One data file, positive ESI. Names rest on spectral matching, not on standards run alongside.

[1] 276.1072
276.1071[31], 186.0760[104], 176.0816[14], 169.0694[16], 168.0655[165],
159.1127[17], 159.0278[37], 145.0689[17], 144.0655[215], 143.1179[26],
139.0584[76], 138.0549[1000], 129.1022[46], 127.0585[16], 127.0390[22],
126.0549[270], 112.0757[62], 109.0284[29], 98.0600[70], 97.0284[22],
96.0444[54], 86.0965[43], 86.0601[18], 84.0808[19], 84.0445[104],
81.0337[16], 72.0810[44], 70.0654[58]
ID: Ion formula C11H18NO7+; adduct and structure open. Likely class: Organooxygen compounds. (p = 1.00). Observed at 24 s.
Peaks: 70.0654 C4H8N+; 72.0810 C4H10N+; 84.0445 C4H6NO+; 86.0965 C5H12N+; 96.0444 C5H6NO+; 98.0600 C5H8NO+; 112.0757 C6H10NO+; 126.0549 C6H8NO2+; 138.0549 C7H8NO2+; 144.0655 C6H10NO3+; 168.0655 C8H10NO3+; 186.0760 C8H12NO4+ (loss of C3H6O3); 276.1071 precursor

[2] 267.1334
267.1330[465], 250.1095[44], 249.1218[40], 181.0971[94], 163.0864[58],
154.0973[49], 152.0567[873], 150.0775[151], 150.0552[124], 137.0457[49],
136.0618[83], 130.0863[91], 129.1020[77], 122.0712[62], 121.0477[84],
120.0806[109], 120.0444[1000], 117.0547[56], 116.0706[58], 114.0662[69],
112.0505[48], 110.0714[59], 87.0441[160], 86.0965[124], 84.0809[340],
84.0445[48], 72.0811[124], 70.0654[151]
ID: C13H19N2O4+; most likely C13H18N2O4 as [M+H]+. No structure assigned. (p = 0.96). Observed at 30 s.
Peaks: 70.0654 C4H8N+; 72.0811 C4H10N+; 84.0445 C4H6NO+; 84.0809 C5H10N+; 86.0965 C5H12N+; 87.0441 C4H7O2+; 116.0706 C5H10NO2+; 117.0547 C5H9O3+; 120.0444 C7H6NO+; 120.0806 C8H10N+; 129.1020 C6H13N2O+; 130.0863 C6H12NO2+; 150.0552 C8H8NO2+; 163.0864 C9H11N2O+; 181.0971 C9H13N2O2+ (loss of C4H6O2); 267.1330 precursor

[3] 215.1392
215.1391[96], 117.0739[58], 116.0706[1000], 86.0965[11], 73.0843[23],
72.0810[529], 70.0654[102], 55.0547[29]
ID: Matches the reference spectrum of Valylproline. Formula C10H18N2O3, ion [M+H]+, structure CC(C)C(N)C(=O)N1CCCC1C(=O)O. Belongs to Organic acids and derivatives > Carboxylic acids and derivatives. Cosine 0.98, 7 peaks. Observed at 36 s.
Peaks: 55.0547 C4H7+; 70.0654 C4H8N+ pyrrolinium (proline/pyrrolidine immonium); 72.0810 C4H10N+ valine immonium; 86.0965 C5H12N+; 116.0706 C5H10NO2+ (*N1CCCC1C(=O)O); 215.1391 precursor

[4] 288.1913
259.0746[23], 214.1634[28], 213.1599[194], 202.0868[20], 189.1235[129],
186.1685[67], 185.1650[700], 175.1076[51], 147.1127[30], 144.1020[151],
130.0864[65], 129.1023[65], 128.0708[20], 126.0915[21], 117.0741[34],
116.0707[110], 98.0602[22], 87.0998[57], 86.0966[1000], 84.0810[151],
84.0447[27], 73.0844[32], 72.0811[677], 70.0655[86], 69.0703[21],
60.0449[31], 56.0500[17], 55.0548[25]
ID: C13H26N3O4+; most likely C13H25N3O4 as [M+H]+. No structure assigned. Likely class: Polypeptides. (p = 0.98). Observed at 41 s.
Peaks: 70.0655 C4H8N+; 72.0811 C4H10N+; 84.0810 C5H10N+; 86.0966 C5H12N+; 116.0707 C5H10NO2+; 129.1023 C6H13N2O+; 130.0864 C6H12NO2+; 144.1020 C7H14NO2+; 175.1076 C7H15N2O3+; 185.1650 C10H21N2O+; 189.1235 C8H17N2O3+ (loss of C5H9NO); 213.1599 C11H21N2O2+ (loss of C2H5NO2)

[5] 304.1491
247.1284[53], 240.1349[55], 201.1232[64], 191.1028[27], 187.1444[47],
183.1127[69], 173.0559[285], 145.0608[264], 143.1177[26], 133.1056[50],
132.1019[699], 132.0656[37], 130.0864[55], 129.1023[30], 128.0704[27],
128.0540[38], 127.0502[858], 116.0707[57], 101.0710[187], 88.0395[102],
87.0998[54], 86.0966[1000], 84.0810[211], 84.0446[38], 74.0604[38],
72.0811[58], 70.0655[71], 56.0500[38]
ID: C12H22N3O6+; most likely C12H21N3O6 as [M+H]+. No structure assigned. (p = 0.99). Observed at 42 s.
Peaks: 70.0655 C4H8N+; 72.0811 C4H10N+; 84.0810 C5H10N+; 86.0966 C5H12N+; 88.0395 C3H6NO2+; 101.0710 C4H9N2O+; 116.0707 C5H10NO2+; 127.0502 C5H7N2O2+; 130.0864 C6H12NO2+; 132.1019 C6H14NO2+; 145.0608 C5H9N2O3+; 173.0559 C6H9N2O4+; 183.1127 C9H15N2O2+; 187.1444 C9H19N2O2+; 201.1232 C9H17N2O3+; 240.1349 C11H18N3O3+ (loss of CH2O2 + H2O); 247.1284 C10H19N2O5+ (loss of C2H3NO)
Structure candidates for C12H21N3O6 [M+H]+, most likely first: Gly-Asp-Ile, CCC(C)C(NC(=O)C(CC(=O)O)NC(=O)CN)C(=O)O, p=0.15; Gly-Asp-Leu, CC(C)CC(NC(=O)C(CC(=O)O)NC(=O)CN)C(=O)O, p=0.07; Asp-Gly-Leu, CC(C)CC(NC(=O)CNC(=O)C(N)CC(=O)O)C(=O)O, p=0.04; other, p=0.74

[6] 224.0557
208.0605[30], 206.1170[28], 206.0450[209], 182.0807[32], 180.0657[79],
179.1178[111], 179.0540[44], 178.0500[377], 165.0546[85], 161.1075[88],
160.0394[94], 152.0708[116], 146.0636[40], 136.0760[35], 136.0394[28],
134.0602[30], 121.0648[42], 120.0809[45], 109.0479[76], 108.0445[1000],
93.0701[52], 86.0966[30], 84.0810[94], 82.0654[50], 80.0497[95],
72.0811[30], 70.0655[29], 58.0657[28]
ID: C10H10NO5+; most likely C10H9NO5 as [M+H]+. No structure assigned. (p = 0.72). Observed at 44 s.
Peaks: 80.0497 C5H6N+; 93.0701 C7H9+; 108.0445 C6H6NO+; 121.0648 C8H9O+; 152.0708 C8H10NO2+ (loss of C2O3); 160.0394 C9H6NO2+ (loss of CH2O2 + H2O); 165.0546 C9H9O3+ (loss of CHNO2); 178.0500 C9H8NO3+ (loss of CH2O2); 180.0657 C9H10NO3+ (loss of CO2); 206.0450 C10H8NO4+ (loss of H2O)
Structure candidates for C10H9NO5 [M+H]+, most likely first: O=Cc1ccc2n1C(CC(=O)O)C(=O)OC2 (in silico), p=0.09; O=C1C=CC(=NC(CC(=O)O)C(=O)O)C=C1 (in silico), p=0.04; other, p=0.87

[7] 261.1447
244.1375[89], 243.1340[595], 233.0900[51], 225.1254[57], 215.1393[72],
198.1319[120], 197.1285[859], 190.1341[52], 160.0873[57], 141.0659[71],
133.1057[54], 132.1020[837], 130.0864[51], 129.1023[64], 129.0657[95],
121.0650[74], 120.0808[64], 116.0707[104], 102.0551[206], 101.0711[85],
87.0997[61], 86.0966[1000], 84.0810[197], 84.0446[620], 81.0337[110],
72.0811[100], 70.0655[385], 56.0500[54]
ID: C11H21N2O5+; most likely C11H20N2O5 as [M+H]+. No structure assigned. Likely class: Carboxylic acids and derivatives. (p = 0.98). Observed at 44 s.
Peaks: 56.0500 C3H6N+; 70.0655 C4H8N+; 72.0811 C4H10N+; 81.0337 C5H5O+; 84.0446 C4H6NO+; 84.0810 C5H10N+; 86.0966 C5H12N+; 101.0711 C4H9N2O+; 102.0551 C4H8NO2+; 116.0707 C5H10NO2+; 120.0808 C8H10N+; 121.0650 C8H9O+; 129.0657 C5H9N2O2+; 129.1023 C6H13N2O+; 130.0864 C6H12NO2+; 132.1020 C6H14NO2+; 141.0659 C6H9N2O2+; 197.1285 C10H17N2O2+ (loss of CH2O2 + H2O); 215.1393 C10H19N2O3+ (loss of CH2O2); 243.1340 C11H19N2O4+ (loss of H2O)
Structure candidates for C11H20N2O5 [M+H]+, most likely first: Glu-Leu, CC(C)CC(NC(=O)C(N)CCC(=O)O)C(=O)O, p=0.19; glutamylisoleucine, CCC(C)C(NC(=O)C(N)CCC(=O)O)C(=O)O, p=0.10; other, p=0.71

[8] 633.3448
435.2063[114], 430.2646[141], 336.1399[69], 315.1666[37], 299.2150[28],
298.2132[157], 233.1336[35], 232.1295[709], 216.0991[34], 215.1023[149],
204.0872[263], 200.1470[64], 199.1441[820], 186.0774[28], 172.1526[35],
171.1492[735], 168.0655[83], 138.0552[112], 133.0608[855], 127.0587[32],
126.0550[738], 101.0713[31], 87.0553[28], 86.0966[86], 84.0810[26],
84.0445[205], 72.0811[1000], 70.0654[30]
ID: C27H49N6O11+; most likely C27H48N6O11 as [M+H]+. No structure assigned. Likely class: Saccharolipids. (p = 0.99). Observed at 46 s.
Peaks: 72.0811 C4H10N+; 84.0445 C4H6NO+; 86.0966 C5H12N+; 126.0550 C6H8NO2+; 133.0608 C4H9N2O3+; 138.0552 C7H8NO2+; 168.0655 C8H10NO3+; 171.1492 C9H19N2O+; 199.1441 C10H19N2O2+; 215.1023 C9H15N2O4+; 232.1295 C9H18N3O4+; 298.2132 C15H28N3O3+
Structure candidates for C27H48N6O11 [M+H]+, most likely first: CC(=O)NC1C(NC(=O)CC(NC(=O)C(NC(=O)C(NC(=O)C(N)C(C)C)C(C)C)C(C)C)C(=O)O)OC(CO)C(O)C1O (in silico), p=0.19; other, p=0.81

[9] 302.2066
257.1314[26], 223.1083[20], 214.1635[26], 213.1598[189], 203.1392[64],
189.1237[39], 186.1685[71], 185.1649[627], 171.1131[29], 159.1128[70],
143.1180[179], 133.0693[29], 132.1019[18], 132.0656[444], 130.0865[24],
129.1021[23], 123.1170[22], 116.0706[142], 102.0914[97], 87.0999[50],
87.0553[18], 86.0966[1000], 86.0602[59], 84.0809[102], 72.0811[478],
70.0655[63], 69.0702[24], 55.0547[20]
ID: C14H28N3O4+; most likely C14H27N3O4 as [M+H]+. No structure assigned. Likely class: Polypeptides. (p = 0.96). Observed at 47 s.
Peaks: 70.0655 C4H8N+; 72.0811 C4H10N+; 84.0809 C5H10N+; 86.0602 C4H8NO+; 86.0966 C5H12N+; 102.0914 C5H12NO+; 116.0706 C5H10NO2+; 132.0656 C5H10NO3+; 143.1180 C7H15N2O+; 159.1128 C7H15N2O2+; 185.1649 C10H21N2O+; 203.1392 C9H19N2O3+ (loss of C5H9NO); 213.1598 C11H21N2O2+ (loss of C3H7NO2)
Structure candidates for C14H27N3O4 [M+H]+, most likely first: Ile-Val-Ala, CCC(C)C(N)C(=O)NC(C(=O)NC(C)C(=O)O)C(C)C, p=0.06; Val-Ile-Ala, CCC(C)C(NC(=O)C(N)C(C)C)C(=O)NC(C)C(=O)O, p=0.04; other, p=0.90

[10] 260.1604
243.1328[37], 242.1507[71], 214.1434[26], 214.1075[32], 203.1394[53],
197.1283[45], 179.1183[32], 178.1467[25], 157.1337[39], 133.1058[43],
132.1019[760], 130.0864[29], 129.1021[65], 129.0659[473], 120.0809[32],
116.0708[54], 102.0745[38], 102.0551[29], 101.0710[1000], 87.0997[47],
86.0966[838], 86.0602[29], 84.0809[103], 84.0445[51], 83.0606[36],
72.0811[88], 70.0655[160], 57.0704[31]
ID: C11H22N3O4+; most likely C11H21N3O4 as [M+H]+. No structure assigned. Likely class: Carboxylic acids and derivatives. (p = 0.99). Observed at 49 s.
Peaks: 70.0655 C4H8N+; 72.0811 C4H10N+; 84.0445 C4H6NO+; 84.0809 C5H10N+; 86.0966 C5H12N+; 101.0710 C4H9N2O+; 116.0708 C5H10NO2+; 129.0659 C5H9N2O2+; 129.1021 C6H13N2O+; 132.1019 C6H14NO2+; 197.1283 C10H17N2O2+ (loss of CH5NO2); 203.1394 C9H19N2O3+ (loss of C2H3NO); 242.1507 C11H20N3O3+ (loss of H2O)

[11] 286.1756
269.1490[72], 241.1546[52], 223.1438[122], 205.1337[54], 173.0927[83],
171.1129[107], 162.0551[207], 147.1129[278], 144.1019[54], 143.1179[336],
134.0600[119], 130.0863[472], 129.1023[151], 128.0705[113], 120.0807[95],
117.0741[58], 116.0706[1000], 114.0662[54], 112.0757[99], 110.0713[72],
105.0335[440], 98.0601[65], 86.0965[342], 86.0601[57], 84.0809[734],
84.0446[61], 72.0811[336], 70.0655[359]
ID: C13H24N3O4+; most likely C13H23N3O4 as [M+H]+. No structure assigned. Likely class: Carboxylic acids and derivatives. (p = 0.93). Observed at 49 s.
Peaks: 70.0655 C4H8N+; 72.0811 C4H10N+; 84.0446 C4H6NO+; 84.0809 C5H10N+; 86.0601 C4H8NO+; 86.0965 C5H12N+; 98.0601 C5H8NO+; 105.0335 C7H5O+; 110.0713 C5H8N3+; 112.0757 C6H10NO+; 114.0662 C4H8N3O+; 116.0706 C5H10NO2+; 120.0807 C8H10N+; 128.0705 C6H10NO2+; 129.1023 C6H13N2O+; 130.0863 C6H12NO2+; 134.0600 C8H8NO+; 143.1179 C7H15N2O+; 144.1019 C7H14NO2+; 147.1129 C6H15N2O2+; 171.1129 C8H15N2O2+; 173.0927 C7H13N2O3+; 205.1337 C12H17N2O+ (loss of CH7NO3); 223.1438 C12H19N2O2+ (loss of CH5NO2); 241.1546 C12H21N2O3+ (loss of CH3NO); 269.1490 C13H21N2O4+ (loss of NH3)
Structure candidates for C13H23N3O4 [M+H]+, most likely first: Gly-Ile-Pro, CCC(C)C(NC(=O)CN)C(=O)N1CCCC1C(=O)O, p=0.16; CC(C)CC(N)C(=O)NCC(=O)N1CCCC1C(=O)O, p=0.04; Gly-Leu-Pro, CC(C)CC(NC(=O)CN)C(=O)N1CCCC1C(=O)O, p=0.04; other, p=0.76

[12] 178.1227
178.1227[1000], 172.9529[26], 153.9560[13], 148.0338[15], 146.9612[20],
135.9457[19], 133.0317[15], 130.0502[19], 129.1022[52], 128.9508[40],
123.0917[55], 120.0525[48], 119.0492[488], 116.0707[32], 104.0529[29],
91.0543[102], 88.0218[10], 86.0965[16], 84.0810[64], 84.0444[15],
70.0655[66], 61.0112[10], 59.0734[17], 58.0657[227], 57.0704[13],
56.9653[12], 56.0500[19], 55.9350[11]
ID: Ion formula C11H16NO+; adduct and structure open. (p = 1.00). Observed at 51 s.
Peaks: 58.0657 C3H8N+; 70.0655 C4H8N+; 84.0810 C5H10N+ (loss of C6H6O); 91.0543 C7H7+ (loss of C4H9NO); 119.0492 C8H7O+ (loss of C3H9N); 178.1227 precursor
Structure candidates for C11H16NO [M]+, most likely first: (2-formylphenyl)methyl-trimethylazanium, C[N+](C)(C)Cc1ccccc1C=O, p=0.38; (3-formylphenyl)methyl-trimethylazanium, C[N+](C)(C)Cc1cccc(C=O)c1, p=0.18; trimethyl(phenacyl)azanium, C[N+](C)(C)CC(=O)c1ccccc1, p=0.08; (4-formylphenyl)methyl-trimethylazanium, C[N+](C)(C)Cc1ccc(C=O)cc1, p=0.05; other, p=0.31

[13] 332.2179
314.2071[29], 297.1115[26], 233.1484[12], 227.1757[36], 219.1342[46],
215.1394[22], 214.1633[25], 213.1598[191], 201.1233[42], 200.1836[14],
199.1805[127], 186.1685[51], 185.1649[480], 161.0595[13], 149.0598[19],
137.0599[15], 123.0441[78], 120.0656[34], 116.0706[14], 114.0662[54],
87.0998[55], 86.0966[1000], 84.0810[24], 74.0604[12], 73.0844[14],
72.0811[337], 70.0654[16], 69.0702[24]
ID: C15H30N3O5+; most likely C15H29N3O5 as [M+H]+. No structure assigned. (p = 0.99). Observed at 52 s.
Peaks: 72.0811 C4H10N+; 86.0966 C5H12N+; 114.0662 C4H8N3O+; 123.0441 C7H7O2+; 185.1649 C10H21N2O+; 199.1805 C11H23N2O+; 201.1233 C9H17N2O3+; 213.1598 C11H21N2O2+; 219.1342 C9H19N2O4+
Structure candidates for C15H29N3O5 [M+H]+, most likely first: Leu-Val-Thr, CC(C)CC(N)C(=O)NC(C(=O)NC(C(=O)O)C(C)O)C(C)C, p=0.09; Ile-Val-Thr, CCC(C)C(N)C(=O)NC(C(=O)NC(C(=O)O)C(C)O)C(C)C, p=0.03; other, p=0.88

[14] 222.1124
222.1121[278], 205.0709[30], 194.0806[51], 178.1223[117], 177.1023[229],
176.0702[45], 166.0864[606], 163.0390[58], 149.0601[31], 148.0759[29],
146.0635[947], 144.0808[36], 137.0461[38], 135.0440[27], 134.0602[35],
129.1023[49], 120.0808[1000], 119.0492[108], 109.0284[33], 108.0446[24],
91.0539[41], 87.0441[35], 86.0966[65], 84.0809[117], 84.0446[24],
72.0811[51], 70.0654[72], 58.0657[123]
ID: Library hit: CCC(=O)NC(Cc1ccccc1)C(=O)O; C12H15NO3; [M+H]+. Observed at 52 s.
Peaks: 58.0657 C3H8N+; 70.0654 C4H8N+; 72.0811 C4H10N+; 84.0446 C4H6NO+; 84.0809 C5H10N+; 86.0966 C5H12N+; 87.0441 C4H7O2+; 91.0539 C7H7+ benzyl/tropylium; 108.0446 C6H6NO+; 109.0284 C6H5O2+; 119.0492 C8H7O+; 120.0808 C8H10N+ phenylalanine immonium; 134.0602 C8H8NO+ (loss of C4H8O2); 135.0440 C8H7O2+ (loss of C4H9NO); 144.0808 C10H10N+ (loss of C2H6O3); 148.0759 C9H10NO+ (loss of C3H6O2); 149.0601 C9H9O2+ (*C(Cc1ccccc1)C(=O)O); 163.0390 C9H7O3+ (loss of C3H9N); 166.0864 C9H12NO2+ (*NC(Cc1ccccc1)C(=O)O); 176.0702 C10H10NO2+ (loss of C2H6O); 178.1223 C11H16NO+ (loss of CO2); 194.0806 C10H12NO3+ (loss of C2H4); 222.1121 precursor

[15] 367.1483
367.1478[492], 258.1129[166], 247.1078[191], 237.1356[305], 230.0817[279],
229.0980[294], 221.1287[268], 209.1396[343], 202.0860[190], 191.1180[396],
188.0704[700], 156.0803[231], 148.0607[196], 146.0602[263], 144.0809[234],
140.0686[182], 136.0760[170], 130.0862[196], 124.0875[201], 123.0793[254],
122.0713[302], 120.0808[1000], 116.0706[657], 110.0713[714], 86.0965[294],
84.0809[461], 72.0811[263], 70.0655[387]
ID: C17H23N2O7+; most likely C17H22N2O7 as [M+H]+. No structure assigned. (p = 0.91). Observed at 55 s.
Peaks: 70.0655 C4H8N+; 72.0811 C4H10N+; 84.0809 C5H10N+; 86.0965 C5H12N+; 116.0706 C5H10NO2+; 120.0808 C8H10N+; 130.0862 C6H12NO2+; 136.0760 C8H10NO+; 144.0809 C10H10N+; 146.0602 C9H8NO+; 148.0607 C5H10NO4+; 156.0803 C11H10N+; 188.0704 C11H10NO2+; 191.1180 C11H15N2O+; 202.0860 C12H12NO2+; 221.1287 C12H17N2O2+; 229.0980 C13H13N2O2+; 230.0817 C13H12NO3+; 237.1356 C13H19NO3+•; 247.1078 C13H15N2O3+; 258.1129 C15H16NO3+; 367.1478 precursor
Structure candidates for C17H22N2O7 [M+H]+, most likely first: 1-beta-D-Glucopyranosyl-L-tryptophan, NC(Cc1cn(C2OC(CO)C(O)C(O)C2O)c2ccccc12)C(=O)O, p=0.09; Tryptophan 2-C-mannoside, NC(Cc1c(C2OC(CO)C(O)C(O)C2O)[nH]c2ccccc12)C(=O)O, p=0.06; other, p=0.85

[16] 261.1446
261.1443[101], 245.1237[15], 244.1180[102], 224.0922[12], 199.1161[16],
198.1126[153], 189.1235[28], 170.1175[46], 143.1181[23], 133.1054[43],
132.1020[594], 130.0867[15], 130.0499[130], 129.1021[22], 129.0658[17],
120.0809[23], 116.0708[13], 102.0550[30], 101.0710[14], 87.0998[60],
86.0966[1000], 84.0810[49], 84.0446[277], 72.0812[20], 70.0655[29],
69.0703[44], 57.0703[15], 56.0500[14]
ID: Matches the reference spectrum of gamma-Glutamylleucine. Formula C11H20N2O5, ion [M+H]+, structure CC(C)CC(NC(=O)CCC(N)C(=O)O)C(=O)O. Isomers are not excluded. Belongs to Organic acids and derivatives > Carboxylic acids and derivatives. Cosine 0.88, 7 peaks. Observed at 57 s.
Peaks: 56.0500 C3H6N+; 84.0446 C4H6NO+; 86.0966 C5H12N+; 102.0550 C4H8NO2+; 130.0499 C5H8NO3+; 132.1020 C6H14NO2+; 170.1175 C9H16NO2+ (loss of C2H5NO3); 198.1126 C10H16NO3+ (loss of CH5NO2); 244.1180 C11H18NO5+ (loss of NH3); 261.1443 precursor

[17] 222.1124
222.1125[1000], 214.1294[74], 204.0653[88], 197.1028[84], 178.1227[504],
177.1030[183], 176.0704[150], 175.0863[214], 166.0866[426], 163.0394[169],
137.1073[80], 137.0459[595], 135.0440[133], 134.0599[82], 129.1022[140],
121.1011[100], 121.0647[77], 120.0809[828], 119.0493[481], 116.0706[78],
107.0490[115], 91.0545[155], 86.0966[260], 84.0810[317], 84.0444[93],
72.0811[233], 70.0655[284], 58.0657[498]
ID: Ion formula C12H16NO3+; adduct and structure open. (p = 1.00). Observed at 63 s.
Peaks: 58.0657 C3H8N+; 70.0655 C4H8N+; 72.0811 C4H10N+; 84.0444 C4H6NO+; 84.0810 C5H10N+; 86.0966 C5H12N+; 91.0545 C7H7+; 107.0490 C7H7O+; 116.0706 C5H10NO2+; 119.0493 C8H7O+; 120.0809 C8H10N+; 121.0647 C8H9O+; 134.0599 C8H8NO+ (loss of C4H8O2); 135.0440 C8H7O2+ (loss of C4H9NO); 163.0394 C9H7O3+ (loss of C3H9N); 166.0866 C9H12NO2+ (loss of C3H4O); 176.0704 C10H10NO2+ (loss of C2H6O); 178.1227 C11H16NO+ (loss of CO2); 222.1125 precursor

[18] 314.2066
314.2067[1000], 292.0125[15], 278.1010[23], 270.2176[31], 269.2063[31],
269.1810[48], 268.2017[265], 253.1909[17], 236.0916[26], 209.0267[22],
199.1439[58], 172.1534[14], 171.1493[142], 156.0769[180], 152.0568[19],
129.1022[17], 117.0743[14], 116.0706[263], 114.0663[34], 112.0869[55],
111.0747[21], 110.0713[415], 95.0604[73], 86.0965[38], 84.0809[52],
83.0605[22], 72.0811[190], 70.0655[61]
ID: Ion formula C15H28N3O4+; adduct and structure open. Likely class: Carboxylic acids and derivatives. (p = 0.99). Observed at 69 s.
Peaks: 70.0655 C4H8N+; 72.0811 C4H10N+; 83.0605 C4H7N2+; 84.0809 C5H10N+; 86.0965 C5H12N+; 95.0604 C5H7N2+; 110.0713 C5H8N3+; 112.0869 C5H10N3+; 114.0663 C4H8N3O+; 116.0706 C5H10NO2+; 129.1022 C6H13N2O+; 156.0769 C6H10N3O2+; 171.1493 C9H19N2O+; 199.1439 C10H19N2O2+; 253.1909 C14H25N2O2+ (loss of CH3NO2); 268.2017 C14H26N3O2+ (loss of CH2O2); 270.2176 C14H28N3O2+ (loss of CO2); 314.2067 precursor

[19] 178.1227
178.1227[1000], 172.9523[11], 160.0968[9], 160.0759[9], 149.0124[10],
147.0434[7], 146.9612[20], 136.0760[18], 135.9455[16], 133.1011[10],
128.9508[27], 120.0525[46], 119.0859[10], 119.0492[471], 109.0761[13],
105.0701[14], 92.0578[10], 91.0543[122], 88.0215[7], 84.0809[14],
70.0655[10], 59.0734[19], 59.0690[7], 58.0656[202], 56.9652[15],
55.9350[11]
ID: Ion formula C11H16NO+; adduct and structure open. (p = 1.00). Observed at 71 s.
Peaks: 58.0656 C3H8N+; 91.0543 C7H7+ (loss of C4H9NO); 119.0492 C8H7O+ (loss of C3H9N); 178.1227 precursor
Structure candidates for C11H16NO [M]+, most likely first: (3-formylphenyl)methyl-trimethylazanium, C[N+](C)(C)Cc1cccc(C=O)c1, p=0.18; (2-formylphenyl)methyl-trimethylazanium, C[N+](C)(C)Cc1ccccc1C=O, p=0.18; trimethyl(phenacyl)azanium, C[N+](C)(C)CC(=O)c1ccccc1, p=0.16; (4-formylphenyl)methyl-trimethylazanium, C[N+](C)(C)Cc1ccc(C=O)cc1, p=0.04; other, p=0.44

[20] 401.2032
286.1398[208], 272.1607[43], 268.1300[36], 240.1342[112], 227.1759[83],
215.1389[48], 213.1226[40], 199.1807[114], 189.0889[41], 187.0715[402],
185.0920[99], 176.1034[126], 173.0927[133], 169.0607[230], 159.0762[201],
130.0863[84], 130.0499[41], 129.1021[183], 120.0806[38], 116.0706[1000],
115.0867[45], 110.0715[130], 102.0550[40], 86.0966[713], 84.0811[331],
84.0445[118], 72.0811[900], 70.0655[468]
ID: C17H29N4O7+; most likely C17H28N4O7 as [M+H]+. No structure assigned. Likely class: Carboxylic acids and derivatives. (p = 0.97). Observed at 75 s.
Peaks: 70.0655 C4H8N+; 72.0811 C4H10N+; 84.0445 C4H6NO+; 84.0811 C5H10N+; 86.0966 C5H12N+; 110.0715 C5H8N3+; 115.0867 C5H11N2O+; 116.0706 C5H10NO2+; 129.1021 C6H13N2O+; 130.0499 C5H8NO3+; 130.0863 C6H12NO2+; 159.0762 C6H11N2O3+; 169.0607 C7H9N2O3+; 173.0927 C7H13N2O3+; 176.1034 C6H14N3O3+; 185.0920 C8H13N2O3+; 187.0715 C7H11N2O4+; 199.1807 C11H23N2O+; 213.1226 C10H17N2O3+; 215.1389 C10H19N2O3+; 227.1759 C12H23N2O2+; 240.1342 C11H18N3O3+; 272.1607 C12H22N3O4+; 286.1398 C12H20N3O5+

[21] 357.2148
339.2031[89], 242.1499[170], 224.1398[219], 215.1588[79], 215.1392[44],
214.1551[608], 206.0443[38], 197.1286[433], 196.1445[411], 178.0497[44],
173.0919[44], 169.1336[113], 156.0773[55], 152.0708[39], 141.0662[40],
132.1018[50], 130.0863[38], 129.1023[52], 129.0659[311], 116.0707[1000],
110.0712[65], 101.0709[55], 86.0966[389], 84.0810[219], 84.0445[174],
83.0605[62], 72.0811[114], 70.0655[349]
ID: C16H29N4O5+; most likely C16H28N4O5 as [M+H]+. No structure assigned. Likely class: Carboxylic acids and derivatives. (p = 0.96). Observed at 80 s.
Peaks: 70.0655 C4H8N+; 72.0811 C4H10N+; 83.0605 C4H7N2+; 84.0445 C4H6NO+; 84.0810 C5H10N+; 86.0966 C5H12N+; 101.0709 C4H9N2O+; 110.0712 C5H8N3+; 116.0707 C5H10NO2+; 129.0659 C5H9N2O2+; 129.1023 C6H13N2O+; 132.1018 C6H14NO2+; 141.0662 C6H9N2O2+; 156.0773 C6H10N3O2+; 169.1336 C9H17N2O+; 173.0919 C7H13N2O3+; 178.0497 C9H8NO3+; 196.1445 C10H18N3O+; 197.1286 C10H17N2O2+; 214.1551 C10H20N3O2+; 215.1392 C10H19N2O3+; 224.1398 C11H18N3O2+; 242.1499 C11H20N3O3+; 339.2031 C16H27N4O4+ (loss of H2O)
Structure candidates for C16H28N4O5 [M+H]+, most likely first: Gln-Leu-Pro, CC(C)CC(NC(=O)C(N)CCC(N)=O)C(=O)N1CCCC1C(=O)O, p=0.46; Gln-Ile-Pro, CCC(C)C(NC(=O)C(N)CCC(N)=O)C(=O)N1CCCC1C(=O)O, p=0.12; other, p=0.42

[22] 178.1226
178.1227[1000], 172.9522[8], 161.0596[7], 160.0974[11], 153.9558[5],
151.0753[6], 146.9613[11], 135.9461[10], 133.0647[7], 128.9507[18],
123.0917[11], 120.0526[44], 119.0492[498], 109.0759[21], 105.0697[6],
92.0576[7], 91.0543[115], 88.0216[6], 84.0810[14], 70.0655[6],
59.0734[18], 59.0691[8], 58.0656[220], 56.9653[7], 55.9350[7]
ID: Ion formula C11H16NO+; adduct and structure open. Likely class: Benzene and substituted derivatives. (p = 1.00). Observed at 84 s.
Peaks: 58.0656 C3H8N+; 91.0543 C7H7+ (loss of C4H9NO); 119.0492 C8H7O+ (loss of C3H9N); 178.1227 precursor
Structure candidates for C11H16NO [M]+, most likely first: (3-formylphenyl)methyl-trimethylazanium, C[N+](C)(C)Cc1cccc(C=O)c1, p=0.34; (2-formylphenyl)methyl-trimethylazanium, C[N+](C)(C)Cc1ccccc1C=O, p=0.27; trimethyl(phenacyl)azanium, C[N+](C)(C)CC(=O)c1ccccc1, p=0.16; (4-formylphenyl)methyl-trimethylazanium, C[N+](C)(C)Cc1ccc(C=O)cc1, p=0.04; other, p=0.19

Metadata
Organism: Mus musculus
Acquired on: Q Exactive
Study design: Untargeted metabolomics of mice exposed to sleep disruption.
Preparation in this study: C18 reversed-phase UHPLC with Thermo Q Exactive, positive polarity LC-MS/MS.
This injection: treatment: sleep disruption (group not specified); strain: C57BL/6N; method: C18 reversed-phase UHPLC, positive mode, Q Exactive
Data set: ONR MouseStudy
Repository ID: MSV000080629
